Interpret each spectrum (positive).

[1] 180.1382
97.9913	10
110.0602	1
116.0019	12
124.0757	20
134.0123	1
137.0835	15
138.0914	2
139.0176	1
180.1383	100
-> The ion is C11H18NO+. Confidence 1.00. RT = 8.7 min.
Peak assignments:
  110.0602: C6H8NO+ (C5H10 lost)
  124.0757: C7H10NO+ (C4H8 lost)
  137.0835: C8H11NO+•
  138.0914: C8H12NO+ (C3H6 lost)
  180.1383: C11H18NO+ (precursor)

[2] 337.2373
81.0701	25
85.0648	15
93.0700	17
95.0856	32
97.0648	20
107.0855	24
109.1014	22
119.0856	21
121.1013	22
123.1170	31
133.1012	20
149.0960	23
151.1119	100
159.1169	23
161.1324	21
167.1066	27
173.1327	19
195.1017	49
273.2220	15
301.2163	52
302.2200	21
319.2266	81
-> The ion is C20H33O4+. Confidence 1.00. RT = 9.5 min.
Peak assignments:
  81.0701: C6H9+
  85.0648: C5H9O+
  93.0700: C7H9+
  95.0856: C7H11+
  97.0648: C6H9O+
  107.0855: C8H11+
  109.1014: C8H13+
  119.0856: C9H11+
  123.1170: C9H15+
  149.0960: C10H13O+
  151.1119: C10H15O+
  159.1169: C12H15+
  161.1324: C12H17+
  167.1066: C10H15O2+
  173.1327: C13H17+
  195.1017: C11H15O3+
  273.2220: C19H29O+ (CH2O2 + H2O lost)
  301.2163: C20H29O2+ (2 H2O lost)
  319.2266: C20H31O3+ (H2O lost)

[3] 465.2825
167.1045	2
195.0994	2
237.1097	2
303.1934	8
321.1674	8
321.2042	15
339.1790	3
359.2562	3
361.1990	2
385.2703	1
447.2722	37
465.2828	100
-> Likely formula C24H42O7 ([M+Na]+, ion C24H42NaO7+). Confidence 0.99. RT = 9.6 min.
Peak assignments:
  167.1045: C8H16NaO2+
  195.0994: C9H16NaO3+
  237.1097: C11H18NaO4+
  303.1934: C17H28NaO3+
  321.1674: C16H26NaO5+
  321.2042: C17H30NaO4+
  339.1790: C16H28NaO6+
  359.2562: C21H36NaO3+
  361.1990: C19H30NaO5+
  385.2703: C23H38NaO3+ (CH4O4 lost)
  447.2722: C24H40NaO6+ (H2O lost)
  465.2828: C24H42NaO7+ (precursor)

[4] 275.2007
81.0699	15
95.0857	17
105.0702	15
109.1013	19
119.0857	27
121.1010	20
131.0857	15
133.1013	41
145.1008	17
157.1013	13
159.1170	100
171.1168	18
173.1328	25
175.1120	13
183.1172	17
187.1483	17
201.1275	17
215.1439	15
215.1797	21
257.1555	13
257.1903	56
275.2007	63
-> The ion is C18H27O2+. Confidence 1.00. RT = 9.7 min.
Peak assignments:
  81.0699: C6H9+
  95.0857: C7H11+
  105.0702: C8H9+
  109.1013: C8H13+
  119.0857: C9H11+
  131.0857: C10H11+
  157.1013: C12H13+
  159.1170: C12H15+
  171.1168: C13H15+
  173.1328: C13H17+
  175.1120: C12H15O+
  187.1483: C14H19+ (C4H8O2 lost)
  201.1275: C14H17O+ (C4H10O lost)
  215.1439: C15H19O+ (C3H8O lost)
  215.1797: C16H23+ (C2H4O2 lost)
  257.1903: C18H25O+ (H2O lost)
  275.2007: C18H27O2+ (precursor)

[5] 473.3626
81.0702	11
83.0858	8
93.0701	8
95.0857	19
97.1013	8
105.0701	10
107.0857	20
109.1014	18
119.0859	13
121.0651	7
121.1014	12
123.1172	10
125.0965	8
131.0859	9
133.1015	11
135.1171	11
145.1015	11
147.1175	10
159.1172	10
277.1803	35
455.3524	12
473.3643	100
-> The ion is C30H49O4+. Confidence 1.00. RT = 10.3 min.
Peak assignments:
  81.0702: C6H9+
  83.0858: C6H11+
  93.0701: C7H9+
  95.0857: C7H11+
  97.1013: C7H13+
  105.0701: C8H9+
  107.0857: C8H11+
  109.1014: C8H13+
  119.0859: C9H11+
  121.0651: C8H9O+
  123.1172: C9H15+
  125.0965: C8H13O+
  131.0859: C10H11+
  135.1171: C10H15+
  147.1175: C11H15+
  159.1172: C12H15+
  277.1803: C17H25O3+
  455.3524: C30H47O3+ (H2O lost)
  473.3643: C30H49O4+ (precursor)

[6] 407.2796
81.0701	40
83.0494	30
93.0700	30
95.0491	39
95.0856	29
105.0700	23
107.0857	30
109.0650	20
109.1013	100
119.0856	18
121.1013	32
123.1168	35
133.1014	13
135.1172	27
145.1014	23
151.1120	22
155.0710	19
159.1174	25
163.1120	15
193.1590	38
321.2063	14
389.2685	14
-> The ion is C24H39O5+. Confidence 1.00. RT = 10.3 min.
Peak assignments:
  81.0701: C6H9+
  83.0494: C5H7O+
  93.0700: C7H9+
  95.0491: C6H7O+
  95.0856: C7H11+
  105.0700: C8H9+
  107.0857: C8H11+
  109.0650: C7H9O+
  109.1013: C8H13+
  119.0856: C9H11+
  123.1168: C9H15+
  135.1172: C10H15+
  151.1120: C10H15O+
  155.0710: C8H11O3+
  159.1174: C12H15+
  163.1120: C11H15O+
  193.1590: C13H21O+
  321.2063: C19H29O4+ (C5H10O lost)
  389.2685: C24H37O4+ (H2O lost)

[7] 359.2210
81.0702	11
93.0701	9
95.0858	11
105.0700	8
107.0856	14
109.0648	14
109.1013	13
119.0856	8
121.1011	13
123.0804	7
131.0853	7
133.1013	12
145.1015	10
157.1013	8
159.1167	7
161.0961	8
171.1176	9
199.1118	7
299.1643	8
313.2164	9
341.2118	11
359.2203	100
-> The ion is C22H31O4+. Confidence 1.00. RT = 9.9 min.
Peak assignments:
  81.0702: C6H9+
  93.0701: C7H9+
  95.0858: C7H11+
  105.0700: C8H9+
  107.0856: C8H11+
  109.0648: C7H9O+
  109.1013: C8H13+
  119.0856: C9H11+
  123.0804: C8H11O+
  131.0853: C10H11+
  157.1013: C12H13+
  159.1167: C12H15+
  161.0961: C11H13O+
  171.1176: C13H15+
  199.1118: C14H15O+
  299.1643: C19H23O3+ (C3H8O lost)
  313.2164: C21H29O2+ (CH2O2 lost)
  341.2118: C22H29O3+ (H2O lost)
  359.2203: C22H31O4+ (precursor)

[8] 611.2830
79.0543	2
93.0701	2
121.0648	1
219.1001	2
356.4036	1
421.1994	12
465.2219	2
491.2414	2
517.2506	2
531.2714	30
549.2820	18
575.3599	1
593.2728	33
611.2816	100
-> Likely formula C32H44O10 ([M+Na]+, ion C32H44NaO10+). Likely class: Macrolides and analogues. Confidence 0.98. RT = 9.7 min.
Peak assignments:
  79.0543: C6H7+
  93.0701: C7H9+
  121.0648: C8H9O+
  219.1001: C11H16NaO3+
  421.1994: C24H30NaO5+
  531.2714: C31H40NaO6+ (CH4O4 lost)
  549.2820: C31H42NaO7+ (CH2O3 lost)
  593.2728: C32H42NaO9+ (H2O lost)
  611.2816: C32H44NaO10+ (precursor)

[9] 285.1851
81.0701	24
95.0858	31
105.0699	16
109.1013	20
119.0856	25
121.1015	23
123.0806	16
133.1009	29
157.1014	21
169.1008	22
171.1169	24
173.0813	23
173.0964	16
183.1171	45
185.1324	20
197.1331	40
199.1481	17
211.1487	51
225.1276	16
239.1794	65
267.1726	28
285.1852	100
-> The ion is C19H25O2+. Confidence 1.00. RT = 10.2 min.
Peak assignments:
  81.0701: C6H9+
  95.0858: C7H11+
  105.0699: C8H9+
  109.1013: C8H13+
  119.0856: C9H11+
  123.0806: C8H11O+
  157.1014: C12H13+
  169.1008: C13H13+
  171.1169: C13H15+
  173.0964: C12H13O+
  183.1171: C14H15+
  185.1324: C14H17+
  197.1331: C15H17+ (C4H8O2 lost)
  199.1481: C15H19+ (C4H6O2 lost)
  211.1487: C16H19+ (C3H6O2 lost)
  225.1276: C16H17O+ (C3H8O lost)
  239.1794: C18H23+ (CH2O2 lost)
  285.1852: C19H25O2+ (precursor)

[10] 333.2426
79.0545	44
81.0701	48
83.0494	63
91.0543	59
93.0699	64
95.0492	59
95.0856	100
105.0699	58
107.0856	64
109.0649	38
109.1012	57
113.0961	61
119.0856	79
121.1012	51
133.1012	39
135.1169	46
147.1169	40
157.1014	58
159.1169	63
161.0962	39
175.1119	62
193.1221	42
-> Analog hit: Normethandrone | CC1(O)CCC2C3CCC4=CC(=O)CCC4C3CCC21C | [M+H]+ | delta +44.0262 | +C2H4O. Ion C21H33O3+, neutral C21H32O3. Treat the relationship as a lead only. RT = 9.2 min.
Peak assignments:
  79.0545: C6H7+
  81.0701: C6H9+
  83.0494: C5H7O+
  91.0543: C7H7+
  93.0699: C7H9+
  95.0856: C7H11+
  105.0699: C8H9+
  107.0856: C8H11+
  109.0649: C7H9O+
  109.1012: C8H13+
  113.0961: C7H13O+
  119.0856: C9H11+
  135.1169: C10H15+
  147.1169: C11H15+
  157.1014: C12H13+
  159.1169: C12H15+
  161.0962: C11H13O+
  175.1119: C12H15O+
  193.1221: C12H17O2+

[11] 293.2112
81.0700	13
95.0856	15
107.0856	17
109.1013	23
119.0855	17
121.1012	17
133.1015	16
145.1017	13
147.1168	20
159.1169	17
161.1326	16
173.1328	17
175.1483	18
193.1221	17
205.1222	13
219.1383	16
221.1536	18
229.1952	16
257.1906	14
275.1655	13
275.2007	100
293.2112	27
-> The ion is C18H29O3+. Confidence 1.00. RT = 9.3 min.
Peak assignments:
  81.0700: C6H9+
  95.0856: C7H11+
  107.0856: C8H11+
  109.1013: C8H13+
  119.0855: C9H11+
  147.1168: C11H15+
  159.1169: C12H15+
  161.1326: C12H17+
  173.1328: C13H17+
  175.1483: C13H19+
  193.1221: C12H17O2+
  205.1222: C13H17O2+ (C5H12O lost)
  219.1383: C14H19O2+ (C4H10O lost)
  221.1536: C14H21O2+ (C4H8O lost)
  229.1952: C17H25+ (CH2O2 + H2O lost)
  257.1906: C18H25O+ (2 H2O lost)
  275.2007: C18H27O2+ (H2O lost)
  293.2112: C18H29O3+ (precursor)

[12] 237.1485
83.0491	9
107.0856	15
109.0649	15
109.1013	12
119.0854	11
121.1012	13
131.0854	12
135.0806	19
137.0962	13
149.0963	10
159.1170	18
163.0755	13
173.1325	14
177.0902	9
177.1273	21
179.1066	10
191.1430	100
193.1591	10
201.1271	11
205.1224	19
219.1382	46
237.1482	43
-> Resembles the [M+H]+ spectrum of Damsin (C=C1C(=O)OC2C1CCC(C)C1CCC(=O)C12C, m/z 249.1485); the precursor differs by -C. So [M+H]+ of C14H20O3. The formula is firmer than the structure. RT = 8.8 min.
Peak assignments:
  107.0856: C8H11+
  109.0649: C7H9O+
  109.1013: C8H13+
  119.0854: C9H11+
  131.0854: C10H11+
  135.0806: C9H11O+
  137.0962: C9H13O+
  149.0963: C10H13O+ (C4H8O2 lost)
  159.1170: C12H15+ (C2H6O3 lost)
  163.0755: C10H11O2+ (C4H10O lost)
  173.1325: C13H17+ (CH2O2 + H2O lost)
  177.0902: C11H13O2+ (C3H8O lost)
  177.1273: C12H17O+ (C2H4O2 lost)
  179.1066: C11H15O2+ (C3H6O lost)
  191.1430: C13H19O+ (CH2O2 lost)
  201.1271: C14H17O+ (2 H2O lost)
  219.1382: C14H19O2+ (H2O lost)
  237.1482: C14H21O3+ (precursor)

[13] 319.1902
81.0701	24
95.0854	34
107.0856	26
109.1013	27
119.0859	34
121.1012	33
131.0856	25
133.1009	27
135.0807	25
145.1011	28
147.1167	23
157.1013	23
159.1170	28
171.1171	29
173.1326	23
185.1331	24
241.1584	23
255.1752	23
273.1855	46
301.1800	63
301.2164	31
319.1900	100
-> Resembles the [M+H]+ spectrum of 3,8,12,16-tetramethyl-7,18-dioxatricyclo[13.3.0.06,8]octadeca-2,11,15-trien-17-one (CC1=CCCC2(C)OC2CCC(C)=CC2OC(=O)C(C)=C2CC1, m/z 317.2111); the precursor differs by +O -CH2. Ion C19H27O4+, neutral C19H26O4. Treat the relationship as a lead only. RT = 9.4 min.
Peak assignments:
  81.0701: C6H9+
  95.0854: C7H11+
  107.0856: C8H11+
  109.1013: C8H13+
  119.0859: C9H11+
  131.0856: C10H11+
  135.0807: C9H11O+
  147.1167: C11H15+
  157.1013: C12H13+
  159.1170: C12H15+
  171.1171: C13H15+
  173.1326: C13H17+
  185.1331: C14H17+
  241.1584: C17H21O+ (C2H6O3 lost)
  255.1752: C18H23O+ (CH2O2 + H2O lost)
  273.1855: C18H25O2+ (CH2O2 lost)
  301.1800: C19H25O3+ (H2O lost)
  319.1900: C19H27O4+ (precursor)

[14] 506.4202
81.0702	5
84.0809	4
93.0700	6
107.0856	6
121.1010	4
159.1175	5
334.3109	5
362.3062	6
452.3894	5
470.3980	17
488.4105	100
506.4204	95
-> The ion is C31H56NO4+. Confidence 0.90. RT = 9.5 min.
Peak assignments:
  81.0702: C6H9+
  84.0809: C5H10N+
  93.0700: C7H9+
  107.0856: C8H11+
  159.1175: C12H15+
  334.3109: C22H40NO+
  362.3062: C23H40NO2+
  452.3894: C31H50NO+ (3 H2O lost)
  470.3980: C31H52NO2+ (2 H2O lost)
  488.4105: C31H54NO3+ (H2O lost)
  506.4204: C31H56NO4+ (precursor)

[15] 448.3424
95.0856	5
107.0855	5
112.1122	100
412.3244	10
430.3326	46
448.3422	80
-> The ion is C27H46NO4+. Likely class: Steroids and steroid derivatives. Confidence 1.00. RT = 10.2 min.
Peak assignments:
  95.0856: C7H11+
  107.0855: C8H11+
  112.1122: C7H14N+
  430.3326: C27H44NO3+ (H2O lost)
  448.3422: C27H46NO4+ (precursor)

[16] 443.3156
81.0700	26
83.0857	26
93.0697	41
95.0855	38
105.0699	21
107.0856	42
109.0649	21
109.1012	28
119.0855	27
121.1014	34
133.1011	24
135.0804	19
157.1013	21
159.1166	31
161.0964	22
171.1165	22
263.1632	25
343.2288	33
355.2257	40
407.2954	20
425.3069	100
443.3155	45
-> The ion is C28H43O4+. Confidence 1.00. RT = 9.4 min.
Peak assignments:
  81.0700: C6H9+
  83.0857: C6H11+
  93.0697: C7H9+
  95.0855: C7H11+
  105.0699: C8H9+
  107.0856: C8H11+
  109.0649: C7H9O+
  109.1012: C8H13+
  119.0855: C9H11+
  135.0804: C9H11O+
  157.1013: C12H13+
  159.1166: C12H15+
  161.0964: C11H13O+
  171.1165: C13H15+
  407.2954: C28H39O2+ (2 H2O lost)
  425.3069: C28H41O3+ (H2O lost)
  443.3155: C28H43O4+ (precursor)

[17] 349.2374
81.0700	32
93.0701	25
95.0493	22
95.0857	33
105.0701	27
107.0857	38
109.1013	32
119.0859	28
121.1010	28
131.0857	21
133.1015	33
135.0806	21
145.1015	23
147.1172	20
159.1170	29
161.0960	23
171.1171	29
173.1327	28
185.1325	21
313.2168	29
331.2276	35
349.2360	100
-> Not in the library, but it fragments like 7-hydroxy-1,4a-dimethyl-9-oxo-7-propan-2-yl-2,3,4,4b,5,6,10,10a-octahydrophenanthrene-1-carboxylic acid (CC(C)C1(O)C=C2C(=O)CC3C(C)(C(=O)O)CCCC3(C)C2CC1) offset by +14.0157 = +CH2. Formula C21H32O4, [M+H]+. The formula is firmer than the structure. RT = 10.1 min.
Peak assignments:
  81.0700: C6H9+
  93.0701: C7H9+
  95.0493: C6H7O+
  95.0857: C7H11+
  105.0701: C8H9+
  107.0857: C8H11+
  109.1013: C8H13+
  119.0859: C9H11+
  131.0857: C10H11+
  135.0806: C9H11O+
  147.1172: C11H15+
  159.1170: C12H15+
  161.0960: C11H13O+
  171.1171: C13H15+
  173.1327: C13H17+
  185.1325: C14H17+
  349.2360: C21H33O4+ (precursor)

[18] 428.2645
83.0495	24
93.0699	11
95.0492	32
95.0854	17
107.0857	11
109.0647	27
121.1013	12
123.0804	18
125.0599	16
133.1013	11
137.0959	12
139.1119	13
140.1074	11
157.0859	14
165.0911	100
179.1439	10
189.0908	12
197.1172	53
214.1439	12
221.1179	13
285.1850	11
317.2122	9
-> The ion is C22H38NO7+. Confidence 1.00. RT = 8.5 min.
Peak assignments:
  83.0495: C5H7O+
  93.0699: C7H9+
  95.0492: C6H7O+
  95.0854: C7H11+
  107.0857: C8H11+
  109.0647: C7H9O+
  123.0804: C8H11O+
  125.0599: C7H9O2+
  137.0959: C9H13O+
  139.1119: C9H15O+
  140.1074: C8H14NO+
  157.0859: C8H13O3+
  165.0911: C10H13O2+
  179.1439: C12H19O+
  189.0908: C12H13O2+
  197.1172: C11H17O3+
  214.1439: C11H20NO3+
  221.1179: C13H17O3+
  285.1850: C19H25O2+
  317.2122: C20H29O3+

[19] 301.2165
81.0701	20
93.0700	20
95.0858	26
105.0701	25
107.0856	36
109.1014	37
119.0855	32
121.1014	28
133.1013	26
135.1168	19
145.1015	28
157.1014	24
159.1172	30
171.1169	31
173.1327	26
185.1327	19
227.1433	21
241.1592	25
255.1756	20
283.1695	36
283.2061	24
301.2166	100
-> The ion is C20H29O2+. Confidence 0.99. RT = 10.2 min.
Peak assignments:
  81.0701: C6H9+
  93.0700: C7H9+
  95.0858: C7H11+
  105.0701: C8H9+
  107.0856: C8H11+
  109.1014: C8H13+
  119.0855: C9H11+
  135.1168: C10H15+
  157.1014: C12H13+
  159.1172: C12H15+
  171.1169: C13H15+
  173.1327: C13H17+
  185.1327: C14H17+
  227.1433: C16H19O+ (C4H10O lost)
  241.1592: C17H21O+ (C3H8O lost)
  255.1756: C18H23O+ (C2H6O lost)
  283.2061: C20H27O+ (H2O lost)
  301.2166: C20H29O2+ (precursor)

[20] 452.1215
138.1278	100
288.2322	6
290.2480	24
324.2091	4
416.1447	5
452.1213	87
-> Unknown. RT = 8.5 min

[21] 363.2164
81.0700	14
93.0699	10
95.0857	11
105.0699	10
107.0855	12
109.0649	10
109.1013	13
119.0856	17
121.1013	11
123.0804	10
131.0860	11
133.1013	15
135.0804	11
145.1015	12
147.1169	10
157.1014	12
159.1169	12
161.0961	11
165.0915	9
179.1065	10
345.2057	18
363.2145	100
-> No annotation. RT = 9.1 min

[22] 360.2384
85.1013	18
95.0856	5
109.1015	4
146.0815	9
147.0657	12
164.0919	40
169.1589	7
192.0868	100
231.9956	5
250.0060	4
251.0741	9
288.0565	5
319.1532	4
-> Likely formula C18H33NO6 ([M+H]+, ion C18H34NO6+). Confidence 0.76. RT = 8.4 min.
Peak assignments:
  85.1013: C6H13+
  95.0856: C7H11+
  109.1015: C8H13+
  146.0815: C6H12NO3+
  147.0657: C6H11O4+
  164.0919: C6H14NO4+
  169.1589: C11H21O+
  192.0868: C7H14NO5+

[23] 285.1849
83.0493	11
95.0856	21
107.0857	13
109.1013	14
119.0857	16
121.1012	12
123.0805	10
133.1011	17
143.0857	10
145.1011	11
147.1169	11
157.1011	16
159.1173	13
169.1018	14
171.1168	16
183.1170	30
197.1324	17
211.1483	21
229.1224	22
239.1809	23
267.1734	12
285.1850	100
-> The ion is C19H25O2+. Confidence 0.99. RT = 9.5 min.
Peak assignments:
  83.0493: C5H7O+
  95.0856: C7H11+
  107.0857: C8H11+
  109.1013: C8H13+
  119.0857: C9H11+
  123.0805: C8H11O+
  143.0857: C11H11+
  147.1169: C11H15+
  157.1011: C12H13+
  159.1173: C12H15+
  169.1018: C13H13+
  171.1168: C13H15+
  183.1170: C14H15+
  197.1324: C15H17+ (C4H8O2 lost)
  211.1483: C16H19+ (C3H6O2 lost)
  229.1224: C15H17O2+ (C4H8 lost)
  285.1850: C19H25O2+ (precursor)

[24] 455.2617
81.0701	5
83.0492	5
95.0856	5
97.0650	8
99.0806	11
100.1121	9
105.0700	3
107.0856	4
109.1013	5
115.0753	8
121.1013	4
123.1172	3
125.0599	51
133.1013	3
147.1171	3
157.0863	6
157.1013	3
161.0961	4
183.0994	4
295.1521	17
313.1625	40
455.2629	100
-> Likely formula C22H40O8 ([M+Na]+, ion C22H40NaO8+). Confidence 0.95. RT = 10.3 min.
Peak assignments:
  81.0701: C6H9+
  83.0492: C5H7O+
  95.0856: C7H11+
  97.0650: C6H9O+
  99.0806: C6H11O+
  105.0700: C8H9+
  107.0856: C8H11+
  109.1013: C8H13+
  115.0753: C6H11O2+
  123.1172: C9H15+
  125.0599: C7H9O2+
  147.1171: C11H15+
  157.0863: C8H13O3+
  157.1013: C12H13+
  161.0961: C11H13O+
  183.0994: C8H16NaO3+
  295.1521: C14H24NaO5+
  313.1625: C14H26NaO6+
  455.2629: C22H40NaO8+ (precursor)

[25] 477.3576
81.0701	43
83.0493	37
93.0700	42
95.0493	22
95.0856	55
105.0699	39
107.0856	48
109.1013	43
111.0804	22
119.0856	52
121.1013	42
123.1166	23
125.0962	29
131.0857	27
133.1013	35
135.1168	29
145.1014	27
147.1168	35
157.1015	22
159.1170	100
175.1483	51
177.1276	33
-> The ion is C29H49O5+. Confidence 0.99. RT = 9.8 min.
Peak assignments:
  81.0701: C6H9+
  83.0493: C5H7O+
  93.0700: C7H9+
  95.0493: C6H7O+
  95.0856: C7H11+
  105.0699: C8H9+
  107.0856: C8H11+
  109.1013: C8H13+
  111.0804: C7H11O+
  119.0856: C9H11+
  123.1166: C9H15+
  125.0962: C8H13O+
  131.0857: C10H11+
  135.1168: C10H15+
  147.1168: C11H15+
  157.1015: C12H13+
  159.1170: C12H15+
  175.1483: C13H19+
  177.1276: C12H17O+

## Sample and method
Source given for the study: environmental samples
Acquired on: Q Exactive
Method: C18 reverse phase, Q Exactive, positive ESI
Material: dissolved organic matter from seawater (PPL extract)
Extract: solid phase extraction (PPL), methanol
Data set: Lab ETNP 2017 and 2018
Keywords: DOM, marine metabolomes
